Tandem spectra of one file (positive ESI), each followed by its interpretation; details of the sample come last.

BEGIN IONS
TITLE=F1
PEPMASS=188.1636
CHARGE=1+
69.0694 5 C5H9+
86.0961 100 C5H12N+
87.0995 5
120.0440 5
188.1641 12 precursor
END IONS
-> Likely formula C10H21NO2 ([M+H]+, ion C10H22NO2+). Retention 299 s.

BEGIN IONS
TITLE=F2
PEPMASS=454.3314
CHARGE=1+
81.0699 5 C6H9+
95.0854 17 C7H11+
107.0855 5 C8H11+
109.1012 4 C8H13+
121.1004 4
134.0600 9 C8H8NO+
135.1156 3
149.1316 3
150.0548 100 C8H8NO2+
151.0580 6
190.0860 7 C11H12NO2+
436.3212 14 C29H42NO2+ loss of H2O
437.3224 5
END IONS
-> Likely formula C29H43NO3 ([M+H]+, ion C29H44NO3+). Class: Prenol lipids. Retention 776 s.

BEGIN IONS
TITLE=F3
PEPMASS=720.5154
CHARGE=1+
71.0851 7 C5H11+
81.0696 13 C6H9+
83.0852 10 C6H11+
85.1009 11 C6H13+
95.0855 25 C7H11+
97.1007 9 C7H13+
109.1010 15 C8H13+
121.1011 5 C9H13+
123.1166 8 C9H15+
137.1324 5 C10H17+
155.0103 5 C3H8O5P+
239.2372 17 C16H31O+
257.2481 6 C16H33O2+
282.2787 9 C18H36NO+
313.2738 20 C19H37O3+
325.2736 6 C20H37O3+
341.2702 9
549.4878 14 C35H65O4+
579.4985 82 C36H67O5+
580.5009 31
581.5020 5
720.5174 100 precursor
END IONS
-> Ion formula probably C38H75NO9P+. Retention 1170 s.

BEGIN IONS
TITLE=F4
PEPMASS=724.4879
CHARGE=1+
81.0690 12 C6H9+
83.0855 7 C6H11+
91.0534 34 C7H7+
95.0848 14 C7H11+
97.1018 8 C7H13+
105.0692 11 C8H9+
107.0847 6 C8H11+
109.1006 7 C8H13+
117.0698 12 C9H9+
121.1008 8 C9H13+
131.0854 19 C10H11+
135.1165 8 C10H15+
145.1001 6 C11H13+
157.1006 5 C12H13+
159.1164 9 C12H15+
171.1170 6 C13H15+
259.2054 10 C18H27O+
294.2786 12 C19H36NO+
583.4701 100 C38H63O4+
584.4742 40
585.4767 8
724.4891 50 precursor
END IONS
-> phosphatidylethanolamine; PE 35:5; C40H70NO8P; [M+H]+. Retention 1088 s.

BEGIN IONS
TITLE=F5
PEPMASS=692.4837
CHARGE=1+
71.0849 5 C5H11+
81.0695 10 C6H9+
83.0849 6 C6H11+
85.1007 9 C6H13+
95.0851 23 C7H11+
97.1006 9 C7H13+
109.1010 15 C8H13+
111.1157 4 C8H15+
123.1165 10 C9H15+
137.1340 5
155.0094 5 C3H8O5P+
211.2055 22 C14H27O+
229.2153 5 C14H29O2+
254.2488 7 C16H32NO+
285.2421 19 C17H33O3+
286.2452 5
341.2668 5 C20H37O4+
551.4651 76 C34H63O5+
552.4683 28
553.4720 6
692.4838 100 precursor
END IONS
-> Ion formula C36H71NO9P+; adduct and structure open. Class: Glycerophospholipids. Retention 1056 s.

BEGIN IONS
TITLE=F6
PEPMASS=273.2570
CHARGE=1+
79.0538 11 C6H7+
81.0695 39 C6H9+
91.0537 12 C7H7+
93.0696 35 C7H9+
95.0854 52 C7H11+
105.0696 30 C8H9+
107.0853 48 C8H11+
109.1006 49 C8H13+
119.0851 25 C9H11+
121.1013 39 C9H13+
123.1166 31 C9H15+
133.1009 17 C10H13+
135.1163 26 C10H15+
147.1169 16 C11H15+
149.1320 47 C11H17+
161.1324 31 C12H17+
163.1475 28 C12H19+
177.1629 12 C13H21+ loss of C7H12
189.1630 18 C14H21+ loss of C6H12
203.1792 13 C15H23+ loss of C5H10
217.1950 31 C16H25+ loss of C4H8
273.2572 100 precursor
END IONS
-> Ion formula C20H33+; adduct and structure open. Retention 880 s.

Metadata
Sample origin: Burkholderia
MS platform: impact
Preparation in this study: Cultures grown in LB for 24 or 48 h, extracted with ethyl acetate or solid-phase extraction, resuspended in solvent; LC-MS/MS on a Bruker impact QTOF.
Extract: ethyl acetate
Time: 24 h
Medium: LB
Project: Burkholderia trimethoprim LB
